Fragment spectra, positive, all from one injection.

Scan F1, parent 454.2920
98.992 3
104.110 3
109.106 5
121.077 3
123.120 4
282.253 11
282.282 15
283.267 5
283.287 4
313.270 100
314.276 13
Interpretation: Level 3: LPE 16:0 | C21H44NO7P | [M+H]+. The spectrum gives chain length, not branching or attachment site. RT = 5.9 min.
Annotated peaks: m/z 282.282 C18H36NO+; m/z 283.267 C18H35O2+

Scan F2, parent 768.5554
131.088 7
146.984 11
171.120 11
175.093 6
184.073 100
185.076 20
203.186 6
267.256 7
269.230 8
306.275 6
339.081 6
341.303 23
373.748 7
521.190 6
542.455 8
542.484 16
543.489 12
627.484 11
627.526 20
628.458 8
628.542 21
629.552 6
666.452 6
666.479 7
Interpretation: Ion C43H79NO8P+, likely [M+H]+ of C43H78NO8P; structure open. Estimated probability 0.98. RT = 7.1 min.
Annotated peaks: m/z 131.088 C10H11+; m/z 146.984 C4H4O4P+; m/z 184.073 C5H15NO4P+; m/z 269.230 C20H29+; m/z 341.303 C21H41O3+; m/z 628.542 C37H75NO4P+; m/z 666.452 C37H65NO7P+

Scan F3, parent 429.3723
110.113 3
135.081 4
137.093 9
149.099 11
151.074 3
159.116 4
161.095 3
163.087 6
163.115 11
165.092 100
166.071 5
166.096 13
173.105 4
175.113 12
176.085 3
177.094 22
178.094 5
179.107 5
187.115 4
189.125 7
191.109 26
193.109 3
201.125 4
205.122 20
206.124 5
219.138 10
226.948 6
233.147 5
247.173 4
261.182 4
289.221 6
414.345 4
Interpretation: The ion is C29H49O2+. Estimated probability 0.98. RT = 8.8 min.
Annotated peaks: m/z 149.099 C10H13O+; m/z 165.092 C10H13O2+; m/z 175.113 C12H15O+; m/z 179.107 C11H15O2+; m/z 191.109 C12H15O2+; m/z 205.122 C13H17O2+; m/z 219.138 C14H19O2+; m/z 289.221 C19H29O2+
Ranked candidates for C29H48O2 [M+H]+: 0.26 Cc1c(C)c2c(c(C)c1O)CCC(C)(C=CCC(C)CCCC(C)CCCC(C)C)O2; 0.74 not listed

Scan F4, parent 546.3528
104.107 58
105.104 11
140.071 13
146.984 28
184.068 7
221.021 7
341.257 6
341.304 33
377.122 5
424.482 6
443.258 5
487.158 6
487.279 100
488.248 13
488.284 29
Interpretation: Level 3: C26H54NO7P | [M+Na]+ | LPC 18:0 or isomer. The spectrum gives chain length, not branching or attachment site. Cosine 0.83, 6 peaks. RT = 6.4 min.
Annotated peaks: m/z 104.107 C5H14NO+; m/z 341.304 C21H41O3+; m/z 487.279 C23H45NaO7P+ loss of C3H9N

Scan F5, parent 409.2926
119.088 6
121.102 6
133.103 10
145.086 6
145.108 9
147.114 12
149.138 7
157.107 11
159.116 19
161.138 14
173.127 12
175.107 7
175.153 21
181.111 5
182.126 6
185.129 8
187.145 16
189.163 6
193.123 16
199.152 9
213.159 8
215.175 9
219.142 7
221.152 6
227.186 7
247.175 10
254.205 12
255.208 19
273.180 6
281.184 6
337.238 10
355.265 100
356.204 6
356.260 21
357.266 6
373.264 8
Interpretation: The ion is C24H41O5+. Likely class: Steroids and steroid derivatives. Estimated probability 0.97. RT = 5.0 min.
Annotated peaks: m/z 121.102 C9H13+; m/z 133.103 C10H13+; m/z 145.086 C7H13O3+; m/z 159.116 C12H15+; m/z 189.163 C14H21+; m/z 193.123 C12H17O2+; m/z 221.152 C14H21O2+; m/z 337.238 C20H33O4+ loss of C4H8O; m/z 355.265 C24H35O2+ loss of 3 H2O
Ranked candidates for C24H40O5 [M+H]+: 0.11 Muricholic acid, CC(CCC(=O)O)C1CCC2C3C(O)C(O)C4CC(O)CCC4(C)C3CCC12C; 0.06 cholic acid, CC(CCC(=O)O)C1CCC2C3C(O)CC4CC(O)CCC4(C)C3CC(O)C12C; 0.03 CC(CCC(=O)O)C1CC(O)C2C3CCC4CC(O)CCC4(C)C3C(O)CC12C; 0.80 not listed

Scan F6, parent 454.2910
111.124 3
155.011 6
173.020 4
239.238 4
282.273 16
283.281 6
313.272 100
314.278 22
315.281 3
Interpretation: Lipid: LPE 16:0 (C21H44NO7P, [M+H]+). RT = 5.8 min.
Annotated peaks: m/z 155.011 C3H8O5P+; m/z 313.272 C19H37O3+

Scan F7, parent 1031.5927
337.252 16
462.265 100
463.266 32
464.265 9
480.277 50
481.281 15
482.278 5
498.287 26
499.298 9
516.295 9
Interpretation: The ion is C52H91N2O14S2+. Estimated probability 1.00. RT = 4.3 min.
Ranked candidates for C26H45NO7S [2M+H]+: 0.30 Taurocholic acid, CC(CCC(=O)NCCS(=O)(=O)O)C1CCC2C3C(O)CC4CC(O)CCC4(C)C3CC(O)C12C; 0.03 CC1CC(O)CC2CC(O)C3C(CC(O)C4(C)C(C(C)CCC(=O)NCCS(=O)(=O)O)CCC34)C12; 0.67 not listed

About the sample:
Source given for the study: animalia
Acquired on: maXis
Preparation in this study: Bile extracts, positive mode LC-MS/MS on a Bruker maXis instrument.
Method: positive mode LC-MS/MS, maXis
Material: bile
Data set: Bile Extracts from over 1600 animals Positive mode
